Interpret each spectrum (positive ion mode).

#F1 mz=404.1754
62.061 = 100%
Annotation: Unassigned. CE 27.5.

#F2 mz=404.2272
123.080 = 100% [C8H11O+]
167.070 = 27% [C9H11O3+]
225.148 = 19% [C13H21O3+]
181.122 = 11% [C11H17O2+]
193.086 = 6% [C11H13O3+]
121.101 = 6% [C9H13+]
137.060 = 4% [C8H9O2+]
163.075 = 4% [C10H11O2+]
207.138 = 4% [C13H19O2+]
Annotation: Ion C19H34NO8+, likely [M+NH4]+ of C19H30O8; structure open. (p = 0.93). CE 27.5.
Candidates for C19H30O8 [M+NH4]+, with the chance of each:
- CC1=CC(=O)CC(C)(C)C1C1OC1C(C)OC1OC(CO)C(O)C(O)C1O (in silico): 0.07
- CC(=O)CCC1=C(C)C(=O)C(OC2OC(CO)C(O)C(O)C2O)CC1(C)C: 0.06
- other: 0.87

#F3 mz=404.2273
189.127 = 100% [C13H17O+]
167.070 = 79% [C9H11O3+]
147.117 = 26% [C11H15+]
193.086 = 20% [C11H13O3+]
105.070 = 18% [C8H9+]
145.101 = 17% [C11H13+]
207.139 = 14% [C13H19O2+]
133.065 = 13% [C9H9O+]
119.086 = 12% [C9H11+]
91.055 = 10% [C7H7+]
163.075 = 9% [C10H11O2+]
85.029 = 8% [C4H5O2+]
123.044 = 8% [C7H7O2+]
131.049 = 7% [C9H7O+]
137.060 = 7% [C8H9O2+]
161.060 = 6% [C10H9O2+]
107.049 = 6% [C7H7O+]
151.075 = 5% [C9H11O2+]
156.093 = 5%
79.055 = 5% [C6H7+]
171.116 = 4% [C13H15+]
179.070 = 4% [C10H11O3+]
Annotation: Ion C19H34NO8+, likely [M+NH4]+ of C19H30O8; structure open. (p = 1.00). CE 27.5.

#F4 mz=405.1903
167.070 = 100% [C9H11O3+]
193.086 = 17% [C11H13O3+]
163.075 = 15% [C10H11O2+]
131.049 = 7% [C9H7O+]
107.049 = 7% [C7H7O+]
161.060 = 7% [C10H9O2+]
105.070 = 7% [C8H9+]
123.044 = 7% [C7H7O2+]
133.065 = 6% [C9H9O+]
137.060 = 6% [C8H9O2+]
123.080 = 5% [C8H11O+]
355.154 = 5% [C21H23O5+ (CH6O2 lost)]
103.055 = 5% [C8H7+]
79.055 = 4% [C6H7+]
181.086 = 4% [C10H13O3+]
Annotation: Ion formula C22H29O7+; adduct and structure open. (p = 1.00). CE 27.5.

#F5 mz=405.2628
359.257 = 100% [C23H35O3+ (CH2O2 lost)]
405.263 = 54% [precursor]
107.086 = 49% [C8H11+]
121.101 = 48% [C9H13+]
263.200 = 46% [C17H27O2+]
95.086 = 40% [C7H11+]
135.117 = 40% [C10H15+]
133.101 = 32% [C10H13+]
163.148 = 31% [C12H19+]
119.086 = 31% [C9H11+]
93.070 = 31% [C7H9+]
81.070 = 29% [C6H9+]
109.101 = 27% [C8H13+]
147.117 = 23% [C11H15+]
101.060 = 22% [C5H9O2+]
377.268 = 22% [C23H37O4+ (CO lost)]
55.055 = 20% [C4H7+]
105.070 = 19% [C8H9+]
67.055 = 18% [C5H7+]
149.132 = 18% [C11H17+]
69.071 = 18% [C5H9+]
165.127 = 16% [C11H17O+]
Annotation: Ion formula C24H37O5+; adduct and structure open. (p = 0.98). CE 27.5.
Candidates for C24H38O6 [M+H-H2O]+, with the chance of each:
- CC(CCC(=O)O)C1CCC2C(C(=O)O)C(C3(C)CCCCC3C(=O)O)CCC12C: 0.30
- other: 0.70

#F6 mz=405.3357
387.326 = 100% [C26H43O2+ (H2O lost)]
135.117 = 83% [C10H15+]
121.101 = 77% [C9H13+]
107.086 = 75% [C8H11+]
119.086 = 72% [C9H11+]
93.070 = 69% [C7H9+]
95.086 = 57% [C7H11+]
203.179 = 56% [C15H23+]
133.101 = 56% [C10H13+]
161.132 = 51% [C12H17+]
81.071 = 49% [C6H9+]
109.102 = 48% [C8H13+]
147.117 = 39% [C11H15+]
127.112 = 38% [C8H15O+]
105.070 = 38% [C8H9+]
123.117 = 34% [C9H15+]
67.055 = 33% [C5H7+]
369.316 = 33% [C26H41O+ (2 H2O lost)]
69.070 = 29% [C5H9+]
159.117 = 29% [C12H15+]
55.055 = 23% [C4H7+]
151.111 = 23% [C10H15O+]
Annotation: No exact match. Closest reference: Panaxatriol, CC1(C)CCCC(C)(C2CCC3(C)C2C(O)CC2C4(C)CCC(O)C(C)(C)C4C(O)CC23C)O1 ([M+H-H2O]+ 459.3833), shifted by -54.0470 (-C4H6). That gives C26H45O3+. The formula is firmer than the structure. CE 27.5.

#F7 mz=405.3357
165.127 = 100% [C11H17O+]
405.336 = 87% [precursor]
109.065 = 42% [C7H9O+]
81.070 = 38% [C6H9+]
387.326 = 28% [C26H43O2+ (H2O lost)]
189.164 = 22% [C14H21+]
95.086 = 20% [C7H11+]
107.086 = 17% [C8H11+]
147.117 = 17% [C11H15+]
119.086 = 14% [C9H11+]
121.101 = 14% [C9H13+]
105.070 = 11% [C8H9+]
207.174 = 9% [C14H23O+]
369.315 = 9% [C26H41O+ (2 H2O lost)]
123.081 = 8% [C8H11O+]
93.070 = 8% [C7H9+]
163.148 = 8% [C12H19+]
133.101 = 8% [C10H13+]
109.101 = 7% [C8H13+]
135.117 = 7% [C10H15+]
123.117 = 7% [C9H15+]
183.137 = 6% [C11H19O2+]
Annotation: Ion C26H45O3+, likely [M+H]+ of C26H44O3; structure open. (p = 0.72). CE 27.5.

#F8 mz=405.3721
85.065 = 100% [C5H9O+]
95.086 = 98% [C7H11+]
81.070 = 88% [C6H9+]
109.101 = 61% [C8H13+]
69.071 = 59% [C5H9+]
107.086 = 57% [C8H11+]
93.070 = 49% [C7H9+]
121.101 = 39% [C9H13+]
149.132 = 39% [C11H17+]
67.055 = 35% [C5H7+]
123.117 = 35% [C9H15+]
83.086 = 31% [C6H11+]
163.148 = 30% [C12H19+]
135.117 = 28% [C10H15+]
55.055 = 26% [C4H7+]
71.050 = 24% [C4H7O+]
127.039 = 23%
105.070 = 20% [C8H9+]
119.086 = 20% [C9H11+]
137.132 = 19% [C10H17+]
387.362 = 18% [C27H47O+ (H2O lost)]
79.055 = 18% [C6H7+]
Annotation: The ion is best explained as C27H49O2+. CE 27.5.

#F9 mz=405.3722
405.372 = 100% [precursor]
139.075 = 16% [C8H11O2+]
195.138 = 9% [C12H19O2+]
93.070 = 8% [C7H9+]
95.086 = 7% [C7H11+]
70.042 = 7%
167.106 = 7% [C10H15O2+]
153.091 = 6% [C9H13O2+]
181.123 = 6% [C11H17O2+]
111.081 = 6% [C7H11O+]
57.071 = 5% [C4H9+]
69.070 = 5% [C5H9+]
71.086 = 4% [C5H11+]
83.086 = 4% [C6H11+]
85.101 = 4% [C6H13+]
209.154 = 4% [C13H21O2+]
151.112 = 3% [C10H15O+]
125.060 = 2% [C7H9O2+]
83.013 = 2% [C4H3O2+]
125.096 = 2% [C8H13O+]
223.170 = 2% [C14H23O2+]
127.075 = 2% [C7H11O2+]
Annotation: Formula only (level 4): ion C27H49O2+; adduct uncertain. CE 27.5.

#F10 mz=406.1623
259.111 = 100% [C11H19N2O3S+]
156.084 = 21% [C8H14NS+]
84.045 = 20% [C4H6NO+]
76.022 = 17% [C2H6NS+]
81.070 = 16% [C6H9+]
162.022 = 16% [C5H8NO3S+]
116.017 = 14% [C4H6NOS+]
98.097 = 13% [C6H12N+]
153.018 = 12% [C7H5O4+]
156.102 = 11% [C8H14NO2+]
174.095 = 11% [C8H16NOS+]
85.029 = 11% [C4H5O2+]
58.996 = 9% [C2H3S+]
154.022 = 8%
157.068 = 8% [C8H13OS+]
406.162 = 7% [precursor]
97.029 = 7% [C5H5O2+]
167.070 = 6% [C9H11O3+]
57.034 = 6% [C3H5O+]
244.097 = 6%
130.050 = 6% [C5H8NO3+]
144.011 = 6% [C5H6NO2S+]
Annotation: Ion C16H28N3O7S+, likely [M+H]+ of C16H27N3O7S; structure open. (p = 0.91). CE 27.5.
Candidates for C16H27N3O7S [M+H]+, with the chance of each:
- CCCC(CC=O)SCC(NC(=O)CCC(N)C(=O)O)C(=O)NCC(=O)O: 0.30
- other: 0.70

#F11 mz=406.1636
259.111 = 100% [C11H19N2O3S+]
84.045 = 21% [C4H6NO+]
76.022 = 18% [C2H6NS+]
156.084 = 18% [C8H14NS+]
116.017 = 18% [C4H6NOS+]
162.022 = 16% [C5H8NO3S+]
81.070 = 14% [C6H9+]
174.095 = 11% [C8H16NOS+]
156.102 = 9% [C8H14NO2+]
58.996 = 9% [C2H3S+]
98.097 = 9% [C6H12N+]
179.048 = 9%
144.011 = 7% [C5H6NO2S+]
130.050 = 6% [C5H8NO3+]
157.068 = 6% [C8H13OS+]
406.164 = 6% [precursor]
113.042 = 5% [C6H9S+]
331.132 = 5% [C14H23N2O5S+ (C2H5NO2 lost)]
86.990 = 5% [C3H3OS+]
216.069 = 5% [C9H14NO3S+]
56.050 = 5% [C3H6N+]
57.034 = 4% [C3H5O+]
Annotation: Ion C16H28N3O7S+, likely [M+H]+ of C16H27N3O7S; structure open. Likely class: Carboxylic acids and derivatives. (p = 0.93). CE 27.5.
Candidates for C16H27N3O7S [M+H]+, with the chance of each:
- CCCC(CC=O)SCC(NC(=O)CCC(N)C(=O)O)C(=O)NCC(=O)O: 0.30
- other: 0.70

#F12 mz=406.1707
209.081 = 100% [C11H13O4+]
197.081 = 99% [C10H13O4+]
177.055 = 76% [C10H9O3+]
85.029 = 49% [C4H5O2+]
167.070 = 42% [C9H11O3+]
227.091 = 41% [C11H15O5+]
133.028 = 35% [C8H5O2+]
165.055 = 35% [C9H9O3+]
149.060 = 30% [C9H9O2+]
97.029 = 23% [C5H5O2+]
137.060 = 20% [C8H9O2+]
69.034 = 18% [C4H5O+]
169.049 = 17% [C8H9O4+]
127.039 = 16% [C6H7O3+]
259.112 = 16%
121.065 = 14% [C8H9O+]
131.049 = 14% [C9H7O+]
91.055 = 14% [C7H7+]
145.050 = 13% [C6H9O4+]
159.044 = 10% [C10H7O2+]
103.055 = 9% [C8H7+]
109.065 = 9% [C7H9O+]
Annotation: Ion C17H28NO10+, likely [M+NH4]+ of C17H24O10; structure open. (p = 0.96). CE 27.5.
Candidates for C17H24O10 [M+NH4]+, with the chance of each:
- COc1cc(C2OC3C(OC2CO)OC(CO)C(O)C3O)cc(OC)c1O: 0.06
- COc1ccc(C2OC3C(OC2CO)OC(CO)C(O)C3O)c(OC)c1O: 0.06
- other: 0.88

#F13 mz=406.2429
209.153 = 100% [C13H21O2+]
167.070 = 52% [C9H11O3+]
168.074 = 35%
389.133 = 33%
107.086 = 27% [C8H11+]
191.143 = 19% [C13H19O+]
123.080 = 19% [C8H11O+]
93.070 = 18% [C7H9+]
133.101 = 16% [C10H13+]
105.070 = 16% [C8H9+]
121.101 = 15% [C9H13+]
119.086 = 15% [C9H11+]
147.116 = 14% [C11H15+]
109.102 = 14% [C8H13+]
173.132 = 14% [C13H17+]
259.111 = 12%
297.087 = 12%
161.132 = 11% [C12H17+]
151.112 = 11% [C10H15O+]
153.091 = 11% [C9H13O2+]
81.070 = 11% [C6H9+]
193.086 = 11% [C11H13O3+]
Annotation: Ion C19H36NO8+, likely [M+NH4]+ of C19H32O8; structure open. (p = 0.99). CE 27.5.

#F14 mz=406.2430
209.153 = 100% [C13H21O2+]
95.050 = 54% [C6H7O+]
153.091 = 19% [C9H13O2+]
167.143 = 15% [C11H19O+]
151.112 = 14% [C10H15O+]
99.044 = 13% [C5H7O2+]
137.060 = 12% [C8H9O2+]
83.086 = 10% [C6H11+]
55.055 = 9% [C4H7+]
83.050 = 9% [C5H7O+]
109.102 = 6% [C8H13+]
85.029 = 6% [C4H5O2+]
133.101 = 6% [C10H13+]
151.076 = 5% [C9H11O2+]
181.085 = 5% [C10H13O3+]
227.163 = 5% [C13H23O3+]
91.055 = 5% [C7H7+]
167.070 = 5% [C9H11O3+]
107.086 = 4% [C8H11+]
119.049 = 4% [C8H7O+]
179.070 = 4% [C10H11O3+]
191.143 = 4% [C13H19O+]
Annotation: Ion C19H36NO8+, likely [M+NH4]+ of C19H32O8; structure open. (p = 0.97). CE 27.5.

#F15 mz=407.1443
389.134 = 100% [C19H21N2O7+ (H2O lost)]
297.087 = 47% [C16H13N2O4+]
269.092 = 31% [C15H13N2O3+]
339.097 = 25% [C18H15N2O5+ (CH8O3 lost)]
293.092 = 20% [C17H13N2O3+]
279.076 = 20% [C16H11N2O3+]
124.039 = 19% [C6H6NO2+]
333.108 = 18% [C16H17N2O6+ (C3H6O2 lost)]
315.097 = 17% [C16H15N2O5+ (C3H8O3 lost)]
371.123 = 16%
357.105 = 13%
265.097 = 12% [C16H13N2O2+]
407.142 = 12% [precursor]
273.087 = 11% [C14H13N2O4+]
321.086 = 11% [C18H13N2O4+ (CH10O4 lost)]
109.029 = 11% [C6H5O2+]
251.081 = 10%
227.081 = 10% [C13H11N2O2+]
237.102 = 9% [C15H13N2O+]
241.097 = 9% [C14H13N2O2+]
106.029 = 9% [C6H4NO+]
311.102 = 9% [C17H15N2O4+ (C2H8O4 lost)]
Annotation: Ion C19H23N2O8+, likely [M+H]+ of C19H22N2O8; structure open. (p = 0.92). CE 27.5.

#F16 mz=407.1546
113.024 = 100% [C5H5O3+]
79.055 = 62% [C6H7+]
151.096 = 60% [C6H15O4+]
95.013 = 51% [C5H3O2+]
133.086 = 39% [C6H13O3+]
97.065 = 34% [C6H9O+]
85.029 = 33% [C4H5O2+]
69.071 = 25% [C5H9+]
127.039 = 24% [C6H7O3+]
69.034 = 24% [C4H5O+]
115.076 = 23% [C6H11O2+]
167.070 = 21% [C9H11O3+]
109.029 = 18% [C6H5O2+]
81.034 = 18% [C5H5O+]
239.055 = 17%
97.029 = 13% [C5H5O2+]
257.066 = 13% [C11H13O7+]
71.050 = 13% [C4H7O+]
260.114 = 11%
67.055 = 11% [C5H7+]
113.060 = 8% [C6H9O2+]
209.153 = 6% [C13H21O2+]
Annotation: Ion formula probably C17H27O11+. (p = 0.78). CE 27.5.

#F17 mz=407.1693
137.060 = 100% [C8H9O2+]
151.075 = 55% [C9H11O2+]
181.086 = 44% [C10H13O3+]
179.070 = 41% [C10H11O3+]
167.070 = 41% [C9H11O3+]
119.049 = 39% [C8H7O+]
210.157 = 39%
91.055 = 36% [C7H7+]
95.050 = 31% [C6H7O+]
161.059 = 29% [C10H9O2+]
357.133 = 29% [C20H21O6+ (CH6O2 lost)]
193.086 = 25% [C11H13O3+]
209.153 = 22% [C13H21O2+]
192.078 = 21% [C11H12O3+•]
131.049 = 20% [C9H7O+]
107.049 = 20% [C7H7O+]
197.081 = 19% [C10H13O4+]
163.075 = 16% [C10H11O2+]
105.070 = 16% [C8H9+]
133.065 = 15% [C9H9O+]
177.054 = 15% [C10H9O3+]
389.159 = 13% [C21H25O7+ (H2O lost)]
Annotation: Ion formula C21H27O8+; adduct and structure open. (p = 1.00). CE 27.5.

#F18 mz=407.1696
137.060 = 100% [C8H9O2+]
181.086 = 48% [C10H13O3+]
145.086 = 46% [C7H13O3+]
151.075 = 43% [C9H11O2+]
91.055 = 32% [C7H7+]
119.049 = 29% [C8H7O+]
71.050 = 27% [C4H7O+]
167.070 = 22% [C9H11O3+]
161.060 = 14% [C10H9O2+]
131.049 = 14% [C9H7O+]
101.060 = 12% [C5H9O2+]
163.075 = 12% [C10H11O2+]
179.070 = 12% [C10H11O3+]
181.050 = 12% [C9H9O4+]
107.049 = 11% [C7H7O+]
127.075 = 11% [C7H11O2+]
73.065 = 11% [C4H9O+]
225.075 = 10%
357.132 = 9% [C20H21O6+ (CH6O2 lost)]
103.054 = 8% [C8H7+]
127.039 = 7% [C6H7O3+]
55.055 = 7% [C4H7+]
Annotation: Ion formula C21H27O8+; adduct and structure open. (p = 1.00). CE 27.5.

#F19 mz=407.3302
407.331 = 100% [precursor]
215.179 = 76% [C16H23+]
121.101 = 57% [C9H13+]
199.148 = 54% [C15H19+]
133.101 = 46% [C10H13+]
119.086 = 42% [C9H11+]
214.171 = 37% [C16H22+•]
105.070 = 34% [C8H9+]
95.086 = 30% [C7H11+]
107.086 = 30% [C8H11+]
109.101 = 29% [C8H13+]
81.070 = 29% [C6H9+]
213.164 = 27% [C16H21+]
135.117 = 26% [C10H15+]
145.101 = 24% [C11H13+]
93.070 = 24% [C7H9+]
173.132 = 23% [C13H17+]
123.117 = 21% [C9H15+]
187.148 = 19% [C14H19+]
131.085 = 19% [C10H11+]
67.055 = 18% [C5H7+]
159.117 = 17% [C12H15+]
Annotation: Ion formula C29H43O+; adduct and structure open. Likely class: Prenol lipids. (p = 0.95). CE 27.5.

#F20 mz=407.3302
205.158 = 100% [C14H21O+]
407.331 = 57% [precursor]
201.164 = 50% [C15H21+]
187.148 = 40% [C14H19+]
119.086 = 39% [C9H11+]
145.101 = 39% [C11H13+]
107.086 = 39% [C8H11+]
121.101 = 38% [C9H13+]
95.086 = 33% [C7H11+]
177.164 = 27% [C13H21+]
159.117 = 27% [C12H15+]
173.132 = 24% [C13H17+]
105.070 = 23% [C8H9+]
133.101 = 23% [C10H13+]
175.148 = 21% [C13H19+]
131.085 = 20% [C10H11+]
93.070 = 19% [C7H9+]
109.101 = 17% [C8H13+]
81.070 = 16% [C6H9+]
147.117 = 15% [C11H15+]
135.117 = 14% [C10H15+]
69.071 = 13% [C5H9+]
Annotation: Ion formula C29H43O+; adduct and structure open. (p = 0.97). CE 27.5.

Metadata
Study organism: Quercus aliena var. acutiserrata
Instrument: Q Exactive
Title: Reference metabolome of Quercus aliena var. acutiserrata, several tissues, redundant spectra removed
